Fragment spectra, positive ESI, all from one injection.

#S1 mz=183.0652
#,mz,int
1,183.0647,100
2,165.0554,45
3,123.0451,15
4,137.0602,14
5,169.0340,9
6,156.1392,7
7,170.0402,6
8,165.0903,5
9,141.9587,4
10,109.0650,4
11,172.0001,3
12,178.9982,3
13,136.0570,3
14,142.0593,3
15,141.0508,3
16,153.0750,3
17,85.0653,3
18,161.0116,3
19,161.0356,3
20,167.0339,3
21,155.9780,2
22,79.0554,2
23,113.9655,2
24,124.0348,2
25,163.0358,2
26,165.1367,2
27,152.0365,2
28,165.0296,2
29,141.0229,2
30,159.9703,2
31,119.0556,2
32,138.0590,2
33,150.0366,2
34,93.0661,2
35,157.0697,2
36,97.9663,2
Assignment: Ion C9H11O4+, likely [M+H]+ of C9H10O4; structure open. (p = 0.94). RT 3.3 min.
Peak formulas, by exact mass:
- 183.0647 C9H11O4+ (precursor)
- 167.0339 C8H7O4+ (CH4 lost)
- 165.0554 C9H9O3+ (H2O lost)
- 137.0602 C8H9O2+ (CH2O2 lost)
- 109.0650 C7H9O+ (C2H2O3 lost)
- 85.0653 C5H9O+ (C4H2O3 lost)
Structure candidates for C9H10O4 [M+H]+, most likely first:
- 3,5-Dihydroxyphenylpropionoic acid, O=C(O)CCc1cc(O)cc(O)c1: 25%
- COc1cc(O)cc(O)c1C(C)=O: 3%
- none of these: 72%

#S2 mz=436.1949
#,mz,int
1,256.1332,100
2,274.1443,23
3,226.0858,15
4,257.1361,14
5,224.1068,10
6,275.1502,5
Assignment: Ion C22H30NO8+, likely [M+H]+ of C22H29NO8; structure open. (p = 0.94). RT 3.4 min.
Peak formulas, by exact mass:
- 274.1443 C16H20NO3+
- 256.1332 C16H18NO2+
- 226.0858 C14H12NO2+
- 224.1068 C15H14NO+

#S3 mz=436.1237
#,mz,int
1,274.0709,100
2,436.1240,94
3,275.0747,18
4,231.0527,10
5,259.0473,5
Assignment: Ion C20H22NO10+, likely [M+H]+ of C20H21NO10; structure open. (p = 0.92). RT 3.5 min.
Peak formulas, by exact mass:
- 436.1240 C20H22NO10+ (precursor)
- 274.0709 C14H12NO5+
- 231.0527 C12H9NO4+•

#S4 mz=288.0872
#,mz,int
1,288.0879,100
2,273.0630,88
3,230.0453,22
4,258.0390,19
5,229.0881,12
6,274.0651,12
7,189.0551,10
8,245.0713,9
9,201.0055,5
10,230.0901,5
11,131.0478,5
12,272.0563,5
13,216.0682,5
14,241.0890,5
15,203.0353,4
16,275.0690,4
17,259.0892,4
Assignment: Ion C15H14NO5+, likely [M+H]+ of C15H13NO5; structure open. (p = 0.92). RT 3.6 min.
Peak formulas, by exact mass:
- 288.0879 C15H14NO5+ (precursor)
- 273.0630 C14H11NO5+•
- 272.0563 C14H10NO5+ (CH4 lost)
- 258.0390 C13H8NO5+ (C2H6 lost)
- 230.0453 C12H8NO4+ (C3H6O lost)
- 189.0551 C11H9O3+ (C4H5NO2 lost)
Structure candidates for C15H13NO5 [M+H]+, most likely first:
- Citrusinine II, COc1c(O)cc(O)c2c(=O)c3cccc(O)c3n(C)c12: 24%
- COc1c(O)cc(OC)c2c(=O)c3cccc(O)c3[nH]c12 (in silico): 5%
- none of these: 71%

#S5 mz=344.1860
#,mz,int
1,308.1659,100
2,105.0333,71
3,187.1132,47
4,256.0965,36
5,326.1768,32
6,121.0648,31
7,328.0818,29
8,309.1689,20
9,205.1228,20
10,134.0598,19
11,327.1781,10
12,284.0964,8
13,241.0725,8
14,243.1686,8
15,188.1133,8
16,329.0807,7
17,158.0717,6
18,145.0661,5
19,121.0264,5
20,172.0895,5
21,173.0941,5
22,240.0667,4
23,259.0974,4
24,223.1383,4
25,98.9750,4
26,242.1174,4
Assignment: Composition C20H26NO4+; not identified further. Likely class: Benzene and substituted derivatives. (p = 1.00). RT 3.7 min.
Peak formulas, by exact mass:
- 326.1768 C20H24NO3+ (H2O lost)
- 308.1659 C20H22NO2+ (2 H2O lost)
- 259.0974 C15H15O4+ (C5H11N lost)
- 256.0965 C15H14NO3+ (C5H12O lost)
- 242.1174 C15H16NO2+
- 205.1228 C13H17O2+
- 134.0598 C8H8NO+
- 121.0648 C8H9O+
- 105.0333 C7H5O+

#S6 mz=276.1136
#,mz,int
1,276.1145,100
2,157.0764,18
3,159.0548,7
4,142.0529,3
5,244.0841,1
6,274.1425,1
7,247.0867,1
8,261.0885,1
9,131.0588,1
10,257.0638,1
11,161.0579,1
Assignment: Ion C17H14N3O+, likely [M+H]+ of C17H13N3O; structure open. Likely class: Diazanaphthalenes. (p = 0.95). RT 3.7 min.
Peak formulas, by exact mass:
- 276.1145 C17H14N3O+ (precursor)
- 247.0867 C16H11N2O+ (CH3N lost)
- 159.0548 C9H7N2O+
- 157.0764 C10H9N2+
- 142.0529 C9H6N2+•

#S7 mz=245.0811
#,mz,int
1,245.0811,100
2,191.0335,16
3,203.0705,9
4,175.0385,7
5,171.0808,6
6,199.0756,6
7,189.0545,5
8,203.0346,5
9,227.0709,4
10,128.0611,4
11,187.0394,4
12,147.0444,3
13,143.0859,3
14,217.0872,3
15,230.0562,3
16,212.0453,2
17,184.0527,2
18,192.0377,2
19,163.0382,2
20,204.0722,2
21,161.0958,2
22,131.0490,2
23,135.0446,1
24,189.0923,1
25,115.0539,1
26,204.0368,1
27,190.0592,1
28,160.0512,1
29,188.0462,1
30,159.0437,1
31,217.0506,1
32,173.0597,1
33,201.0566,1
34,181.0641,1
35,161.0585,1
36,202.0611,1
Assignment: Composition C14H13O4+; not identified further. Likely class: Coumarins and derivatives. Possibly formed in the source. (p = 1.00). RT 3.8 min.
Peak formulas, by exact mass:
- 245.0811 C14H13O4+ (precursor)
- 230.0562 C13H10O4+•
- 227.0709 C14H11O3+ (H2O lost)
- 217.0872 C13H13O3+ (CO lost)
- 217.0506 C12H9O4+ (C2H4 lost)
- 212.0453 C13H8O3+•
- 203.0705 C12H11O3+ (C2H2O lost)
- 203.0346 C11H7O4+ (C3H6 lost)
- 199.0756 C13H11O2+ (CH2O2 lost)
- 191.0335 C10H7O4+ (C4H6 lost)
- 189.0545 C11H9O3+ (C3H4O lost)
- 187.0394 C11H7O3+ (C3H6O lost)
- 184.0527 C12H8O2+•
- 181.0641 C13H9O+ (CH2O2 + H2O lost)
- 175.0385 C10H7O3+ (C4H6O lost)
- 173.0597 C11H9O2+ (C3H4O2 lost)
- 171.0808 C12H11O+ (C2H2O3 lost)
- 163.0382 C9H7O3+ (C5H6O lost)
- 161.0958 C11H13O+ (C3O3 lost)
- 159.0437 C10H7O2+ (C4H6O2 lost)
- 147.0444 C9H7O2+ (C5H6O2 lost)
- 143.0859 C11H11+
- 135.0446 C8H7O2+
- 131.0490 C9H7O+
- 128.0611 C10H8+•
- 115.0539 C9H7+

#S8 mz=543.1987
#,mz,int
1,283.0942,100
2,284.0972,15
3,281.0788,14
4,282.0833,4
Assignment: Composition C30H32NaO8+; not identified further. (p = 0.94). RT 3.9 min.
Peak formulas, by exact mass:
- 283.0942 C15H16NaO4+

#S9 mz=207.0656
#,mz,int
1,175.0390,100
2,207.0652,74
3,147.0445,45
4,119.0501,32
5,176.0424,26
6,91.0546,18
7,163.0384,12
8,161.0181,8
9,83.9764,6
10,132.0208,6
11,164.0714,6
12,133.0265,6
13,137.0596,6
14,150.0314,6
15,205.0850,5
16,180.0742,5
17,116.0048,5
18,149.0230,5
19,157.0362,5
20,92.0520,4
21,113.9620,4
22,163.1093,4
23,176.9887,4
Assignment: Composition C11H11O4+; not identified further. Likely class: Cinnamic acids and derivatives. (p = 1.00). RT 3.9 min.
Peak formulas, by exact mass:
- 207.0652 C11H11O4+ (precursor)
- 175.0390 C10H7O3+ (CH4O lost)
- 163.0384 C9H7O3+ (C2H4O lost)
- 149.0230 C8H5O3+ (C3H6O lost)
- 147.0445 C9H7O2+ (C2H4O2 lost)
- 137.0596 C8H9O2+ (C3H2O2 lost)
- 119.0501 C8H7O+ (C3H4O3 lost)
- 91.0546 C7H7+

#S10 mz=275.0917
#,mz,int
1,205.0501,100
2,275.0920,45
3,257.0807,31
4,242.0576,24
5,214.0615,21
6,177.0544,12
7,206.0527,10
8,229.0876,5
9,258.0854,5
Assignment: Ion C15H15O5+, likely [M+H]+ of C15H14O5; structure open. Likely class: Coumarins and derivatives. (p = 0.88). RT 3.9 min.
Peak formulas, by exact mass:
- 275.0920 C15H15O5+ (precursor)
- 257.0807 C15H13O4+ (H2O lost)
- 242.0576 C14H10O4+•
- 214.0615 C13H10O3+•
- 205.0501 C11H9O4+ (C4H6O lost)
- 177.0544 C10H9O3+ (C5H6O2 lost)

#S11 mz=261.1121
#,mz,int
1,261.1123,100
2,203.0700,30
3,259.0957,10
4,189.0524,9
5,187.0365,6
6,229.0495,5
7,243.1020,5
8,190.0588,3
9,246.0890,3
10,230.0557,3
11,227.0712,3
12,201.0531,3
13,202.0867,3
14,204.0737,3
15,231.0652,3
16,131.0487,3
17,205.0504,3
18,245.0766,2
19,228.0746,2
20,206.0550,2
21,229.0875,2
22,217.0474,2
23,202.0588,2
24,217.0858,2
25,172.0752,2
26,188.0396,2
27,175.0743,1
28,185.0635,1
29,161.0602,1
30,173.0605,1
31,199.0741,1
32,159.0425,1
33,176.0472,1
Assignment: Ion C15H17O4+, likely [M+H]+ of C15H16O4; structure open. (p = 0.93). RT 4.0 min.
Peak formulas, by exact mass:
- 261.1123 C15H17O4+ (precursor)
- 246.0890 C14H14O4+•
- 243.1020 C15H15O3+ (H2O lost)
- 231.0652 C13H11O4+ (C2H6 lost)
- 227.0712 C14H11O3+ (CH6O lost)
- 217.0858 C13H13O3+ (C2H4O lost)
- 205.0504 C11H9O4+ (C4H8 lost)
- 203.0700 C12H11O3+ (C3H6O lost)
- 199.0741 C13H11O2+ (C2H6O2 lost)
- 175.0743 C11H11O2+ (C4H6O2 lost)
- 173.0605 C11H9O2+ (C4H8O2 lost)
- 161.0602 C10H9O2+
- 131.0487 C9H7O+
Structure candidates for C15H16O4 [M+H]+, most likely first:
- Suberenol, COc1cc2oc(=O)ccc2cc1C=CC(C)(C)O: 21%
- none of these: 79%

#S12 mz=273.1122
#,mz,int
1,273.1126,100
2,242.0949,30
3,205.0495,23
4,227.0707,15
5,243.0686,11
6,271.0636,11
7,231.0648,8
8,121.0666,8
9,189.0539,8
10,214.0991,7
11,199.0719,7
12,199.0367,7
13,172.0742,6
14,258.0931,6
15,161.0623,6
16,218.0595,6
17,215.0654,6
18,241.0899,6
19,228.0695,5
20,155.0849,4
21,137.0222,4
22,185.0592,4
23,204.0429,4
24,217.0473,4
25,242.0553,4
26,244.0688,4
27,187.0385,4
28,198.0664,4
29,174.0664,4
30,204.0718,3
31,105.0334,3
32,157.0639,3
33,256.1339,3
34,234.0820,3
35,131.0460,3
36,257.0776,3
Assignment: Composition C16H17O4+; not identified further. (p = 0.99). RT 4.0 min.
Peak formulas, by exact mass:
- 273.1126 C16H17O4+ (precursor)
- 242.0949 C15H14O3+•
- 231.0648 C13H11O4+ (C3H6 lost)
- 227.0707 C14H11O3+ (C2H6O lost)
- 214.0991 C14H14O2+•
- 205.0495 C11H9O4+ (C5H8 lost)
- 204.0429 C11H8O4+•
- 198.0664 C13H10O2+•
- 189.0539 C11H9O3+ (C5H8O lost)
- 187.0385 C11H7O3+ (C5H10O lost)
- 185.0592 C12H9O2+ (C4H8O2 lost)
- 174.0664 C11H10O2+•
- 157.0639 C11H9O+
- 155.0849 C12H11+
- 137.0222 C7H5O3+
- 105.0334 C7H5O+
Structure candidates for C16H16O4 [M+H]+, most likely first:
- Deoxyshikonin, CC(C)=CCCC1=CC(=O)c2c(O)ccc(O)c2C1=O: 10%
- 5,7-dimethoxy-8-[(1Z)-3-methylbuta-1,3-dienyl]chromen-2-one, C=C(C)C=Cc1c(OC)cc(OC)c2ccc(=O)oc12: 5%
- 6-(3-methyl-1,3-butadienyl)-5,7-dimethoxycoumarin, C=C(C)C=Cc1c(OC)cc2oc(=O)ccc2c1OC: 4%
- none of these: 81%

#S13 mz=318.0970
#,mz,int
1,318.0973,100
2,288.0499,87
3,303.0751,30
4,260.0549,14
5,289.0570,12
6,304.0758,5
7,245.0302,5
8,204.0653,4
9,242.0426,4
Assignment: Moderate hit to buxifoliadine-H, COc1c(O)ccc2c(=O)c3c(O)cc(O)c(OC)c3n(C)c12; C16H15NO6 as [M+H]+. The formula is firmer than the structure. RT 4.0 min.
Peak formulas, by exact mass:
- 318.0973 C16H16NO6+ (precursor)
- 303.0751 C15H13NO6+•
- 289.0570 C14H11NO6+•
- 288.0499 C14H10NO6+ (C2H6 lost)
- 260.0549 C13H10NO5+ (C3H6O lost)
- 204.0653 C11H10NO3+

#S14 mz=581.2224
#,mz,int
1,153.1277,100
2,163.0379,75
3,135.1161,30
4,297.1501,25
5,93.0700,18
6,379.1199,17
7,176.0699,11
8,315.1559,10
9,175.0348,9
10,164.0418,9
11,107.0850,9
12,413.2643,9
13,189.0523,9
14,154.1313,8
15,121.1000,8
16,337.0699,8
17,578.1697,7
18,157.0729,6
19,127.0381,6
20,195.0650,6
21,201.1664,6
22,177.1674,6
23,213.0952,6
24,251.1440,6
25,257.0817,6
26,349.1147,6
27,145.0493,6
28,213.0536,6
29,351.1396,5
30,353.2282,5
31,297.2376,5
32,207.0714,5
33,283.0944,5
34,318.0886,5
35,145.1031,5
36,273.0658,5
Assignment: Ion C28H37O13+, likely [M+H]+ of C28H36O13; structure open. (p = 0.91). RT 4.1 min.
Peak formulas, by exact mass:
- 349.1147 C14H21O10+
- 297.1501 C19H21O3+
- 283.0944 C17H15O4+
- 257.0817 C15H13O4+
- 251.1440 C18H19O+
- 213.0536 C13H9O3+
- 195.0650 C10H11O4+
- 163.0379 C9H7O3+
- 153.1277 C10H17O+
- 145.0493 C6H9O4+
- 135.1161 C10H15+
- 127.0381 C6H7O3+
- 107.0850 C8H11+
- 93.0700 C7H9+

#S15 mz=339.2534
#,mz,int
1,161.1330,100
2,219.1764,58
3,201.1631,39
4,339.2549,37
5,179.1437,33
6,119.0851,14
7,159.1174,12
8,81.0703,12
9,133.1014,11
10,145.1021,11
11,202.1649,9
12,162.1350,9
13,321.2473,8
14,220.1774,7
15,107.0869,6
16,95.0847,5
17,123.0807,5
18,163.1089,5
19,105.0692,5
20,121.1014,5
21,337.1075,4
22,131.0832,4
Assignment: Ion C20H35O4+, likely [M+H]+ of C20H34O4; structure open. (p = 0.91). RT 4.1 min.
Peak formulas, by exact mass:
- 339.2549 C20H35O4+ (precursor)
- 179.1437 C12H19O+
- 161.1330 C12H17+
- 159.1174 C12H15+
- 145.1021 C11H13+
- 133.1014 C10H13+
- 123.0807 C8H11O+
- 121.1014 C9H13+
- 119.0851 C9H11+
- 105.0692 C8H9+
- 95.0847 C7H11+
- 81.0703 C6H9+

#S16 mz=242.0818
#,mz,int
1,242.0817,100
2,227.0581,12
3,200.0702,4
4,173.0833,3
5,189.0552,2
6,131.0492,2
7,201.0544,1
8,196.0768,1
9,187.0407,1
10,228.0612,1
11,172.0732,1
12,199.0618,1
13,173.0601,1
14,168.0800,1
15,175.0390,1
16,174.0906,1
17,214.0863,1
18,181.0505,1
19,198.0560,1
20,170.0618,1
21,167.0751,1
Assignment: Composition C14H12NO3+; not identified further. (p = 0.99). RT 4.2 min.
Peak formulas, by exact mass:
- 242.0817 C14H12NO3+ (precursor)
- 227.0581 C13H9NO3+•
- 214.0863 C13H12NO2+ (CO lost)
- 201.0544 C12H9O3+ (C2H3N lost)
- 200.0702 C12H10NO2+ (C2H2O lost)
- 199.0618 C12H9NO2+•
- 198.0560 C12H8NO2+ (C2H4O lost)
- 196.0768 C13H10NO+ (CH2O2 lost)
- 189.0552 C11H9O3+ (C3H3N lost)
- 175.0390 C10H7O3+ (C4H5N lost)
- 173.0833 C11H11NO+•
- 173.0601 C11H9O2+ (C3H3NO lost)
- 168.0800 C12H10N+ (C2H2O3 lost)
- 131.0492 C9H7O+

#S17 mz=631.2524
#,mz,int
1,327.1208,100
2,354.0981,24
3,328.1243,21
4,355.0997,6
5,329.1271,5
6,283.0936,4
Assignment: Composition C34H40NaO10+; not identified further. (p = 0.97). RT 4.3 min.
Peak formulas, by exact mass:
- 283.0936 C15H16NaO4+

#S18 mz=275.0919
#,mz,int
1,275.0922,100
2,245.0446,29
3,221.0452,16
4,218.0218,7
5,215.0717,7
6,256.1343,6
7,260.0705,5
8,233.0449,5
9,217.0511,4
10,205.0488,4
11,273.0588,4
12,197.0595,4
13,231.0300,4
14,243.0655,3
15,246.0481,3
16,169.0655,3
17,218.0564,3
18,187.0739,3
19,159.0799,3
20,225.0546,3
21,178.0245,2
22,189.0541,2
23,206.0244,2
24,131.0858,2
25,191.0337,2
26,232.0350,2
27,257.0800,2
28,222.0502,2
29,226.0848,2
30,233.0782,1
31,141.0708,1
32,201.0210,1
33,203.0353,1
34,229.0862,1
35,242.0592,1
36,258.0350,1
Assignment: Ion C15H15O5+, likely [M+H]+ of C15H14O5; structure open. Likely class: Coumarins and derivatives. (p = 0.97). RT 4.3 min.
Peak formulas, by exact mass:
- 275.0922 C15H15O5+ (precursor)
- 257.0800 C15H13O4+ (H2O lost)
- 245.0446 C13H9O5+ (C2H6 lost)
- 243.0655 C14H11O4+ (CH4O lost)
- 233.0449 C12H9O5+ (C3H6 lost)
- 231.0300 C12H7O5+ (C3H8 lost)
- 229.0862 C14H13O3+ (CH2O2 lost)
- 225.0546 C14H9O3+ (CH6O2 lost)
- 221.0452 C11H9O5+ (C4H6 lost)
- 218.0218 C11H6O5+•
- 205.0488 C11H9O4+ (C4H6O lost)
- 197.0595 C13H9O2+ (C2H6O3 lost)
- 191.0337 C10H7O4+ (C5H8O lost)
- 189.0541 C11H9O3+ (C4H6O2 lost)
- 169.0655 C12H9O+
- 159.0799 C11H11O+
- 141.0708 C11H9+
- 131.0858 C10H11+

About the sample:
Organism or sample type: Citrus sinensis
Instrument: maXis 4G
Preparation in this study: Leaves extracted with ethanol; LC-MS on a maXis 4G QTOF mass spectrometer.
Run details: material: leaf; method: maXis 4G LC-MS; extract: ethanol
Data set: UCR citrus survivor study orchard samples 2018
Tags: citrus, greening, HLB, leaf, orchard, florida
